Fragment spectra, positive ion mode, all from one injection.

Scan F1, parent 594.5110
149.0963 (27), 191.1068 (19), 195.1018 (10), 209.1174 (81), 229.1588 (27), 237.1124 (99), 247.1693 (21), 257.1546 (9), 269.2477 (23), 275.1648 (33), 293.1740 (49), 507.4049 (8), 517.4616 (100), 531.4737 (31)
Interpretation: C36H68NO5+; most likely C36H64O5 as [M+NH4]+. No structure assigned. Estimated probability 0.96. RT 7.5 min.
Peak assignments: 149.0963: C10H13O+; 191.1068: C12H15O2+; 195.1018: C11H15O3+; 209.1174: C12H17O3+; 229.1588: C16H21O+; 237.1124: C13H17O4+; 247.1693: C16H23O2+; 257.1546: C17H21O2+; 269.2477: C17H33O2+; 275.1648: C17H23O3+; 293.1740: C17H25O4+; 507.4049: C31H55O5+ loss of C5H13N; 517.4616: C34H61O3+ loss of C2H7NO2

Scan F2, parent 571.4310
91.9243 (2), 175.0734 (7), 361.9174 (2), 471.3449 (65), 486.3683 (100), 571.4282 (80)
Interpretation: Not annotated. RT 7.6 min.

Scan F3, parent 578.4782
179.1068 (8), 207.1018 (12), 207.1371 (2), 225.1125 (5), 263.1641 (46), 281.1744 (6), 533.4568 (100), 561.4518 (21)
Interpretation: C35H64NO5+; most likely C35H60O5 as [M+NH4]+. No structure assigned. Estimated probability 0.81. RT 7.6 min.
Peak assignments: 179.1068: C11H15O2+; 207.1018: C12H15O3+; 225.1125: C12H17O4+; 263.1641: C16H23O3+; 281.1744: C16H25O4+; 533.4568: C34H61O4+ loss of CH3NO; 561.4518: C35H61O5+ loss of NH3

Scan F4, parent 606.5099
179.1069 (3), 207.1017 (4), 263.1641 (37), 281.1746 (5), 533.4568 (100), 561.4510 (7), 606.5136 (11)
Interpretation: Ion formula probably C37H68NO5+. Estimated probability 0.80. RT 7.6 min.
Peak assignments: 207.1017: C12H15O3+; 263.1641: C16H23O3+; 281.1746: C16H25O4+; 533.4568: C34H61O4+ loss of C3H7NO; 561.4510: C35H61O5+ loss of C2H7N; 606.5136: C37H68NO5+ (precursor)

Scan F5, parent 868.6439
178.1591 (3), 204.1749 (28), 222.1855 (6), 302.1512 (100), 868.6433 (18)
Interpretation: No annotation. RT 7.7 min.

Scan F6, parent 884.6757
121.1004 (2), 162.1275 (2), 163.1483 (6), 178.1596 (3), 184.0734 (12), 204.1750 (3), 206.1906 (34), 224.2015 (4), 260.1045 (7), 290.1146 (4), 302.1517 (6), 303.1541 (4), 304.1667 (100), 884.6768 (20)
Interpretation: No confident match or formula. RT 7.7 min.

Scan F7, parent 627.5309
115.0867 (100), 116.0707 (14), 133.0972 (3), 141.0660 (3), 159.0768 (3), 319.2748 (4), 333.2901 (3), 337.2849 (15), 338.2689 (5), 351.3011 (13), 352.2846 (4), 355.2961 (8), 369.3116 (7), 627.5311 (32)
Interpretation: C36H71N2O6+; most likely C36H70N2O6 as [M+H]+. No structure assigned. Likely class: Carboxylic acids and derivatives. Estimated probability 0.99. RT 7.7 min.
Peak assignments: 115.0867: C5H11N2O+; 116.0707: C5H10NO2+; 319.2748: C20H35N2O+; 337.2849: C20H37N2O2+; 338.2689: C20H36NO3+; 351.3011: C21H39N2O2+; 352.2846: C21H38NO3+; 355.2961: C20H39N2O3+; 369.3116: C21H41N2O3+; 627.5311: C36H71N2O6+ (precursor)

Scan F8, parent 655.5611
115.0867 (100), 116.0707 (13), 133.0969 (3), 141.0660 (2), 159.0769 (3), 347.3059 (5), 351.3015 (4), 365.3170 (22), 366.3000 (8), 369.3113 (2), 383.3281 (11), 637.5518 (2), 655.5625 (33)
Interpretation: C38H75N2O6+; most likely C38H74N2O6 as [M+H]+. No structure assigned. Likely class: Carboxylic acids and derivatives. Estimated probability 0.98. RT 7.7 min.
Chance of each structure for C38H74N2O6 [M+H]+: CC(C)CCCCCCCCCCCC(CC(=O)NC(CCCN)C(=O)O)OC(=O)CC(O)CCCCCCCCCCC(C)C (in silico): 9%; CC(C)CCCCCCCCCCCC(O)CC(=O)NC(CCCNC(=O)CC(O)CCCCCCCCCCC(C)C)C(=O)O (in silico): 3%; something else: 88%
Peak assignments: 115.0867: C5H11N2O+; 116.0707: C5H10NO2+; 347.3059: C22H39N2O+; 351.3015: C21H39N2O2+; 365.3170: C22H41N2O2+; 366.3000: C22H40NO3+; 383.3281: C22H43N2O3+; 655.5625: C38H75N2O6+ (precursor)

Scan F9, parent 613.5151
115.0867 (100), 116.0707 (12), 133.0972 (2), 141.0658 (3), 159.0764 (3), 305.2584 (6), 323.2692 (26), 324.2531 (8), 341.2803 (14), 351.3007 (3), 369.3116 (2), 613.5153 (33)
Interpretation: C35H69N2O6+; most likely C35H68N2O6 as [M+H]+. No structure assigned. Likely class: Carboxylic acids and derivatives. Estimated probability 0.99. RT 7.7 min.
Chance of each structure for C35H68N2O6 [M+H]+: CCCCCCCCCCCCCC(O)CC(=O)OC(CCCCCCCCCCC)CC(=O)NC(CCCN)C(=O)O (in silico): 20%; something else: 80%
Peak assignments: 115.0867: C5H11N2O+; 116.0707: C5H10NO2+; 305.2584: C19H33N2O+; 323.2692: C19H35N2O2+; 324.2531: C19H34NO3+; 341.2803: C19H37N2O3+; 613.5153: C35H69N2O6+ (precursor)

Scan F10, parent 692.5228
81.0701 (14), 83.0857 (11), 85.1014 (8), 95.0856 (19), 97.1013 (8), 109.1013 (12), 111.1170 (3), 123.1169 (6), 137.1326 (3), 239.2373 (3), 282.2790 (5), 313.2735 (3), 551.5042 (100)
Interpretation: Lipid: PE 32:0 (C37H74NO8P, [M+H]+). RT 7.7 min.
Peak assignments: 81.0701: C6H9+; 83.0857: C6H11+; 85.1014: C6H13+; 95.0856: C7H11+; 97.1013: C7H13+; 109.1013: C8H13+; 123.1169: C9H15+; 282.2790: C18H36NO+; 551.5042: C35H67O4+ loss of C2H8NO4P

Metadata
Source: Amycolatopsis
Instrument: Q-Exactive
Study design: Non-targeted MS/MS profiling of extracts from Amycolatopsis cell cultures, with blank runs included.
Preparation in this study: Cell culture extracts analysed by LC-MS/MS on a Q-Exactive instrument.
Material: cell culture extract
Method: Q-Exactive LC-MS/MS
Dataset: Amycolatopsis Extracts
Keywords: Amycolatopsis, LC-MS/MS, extracts
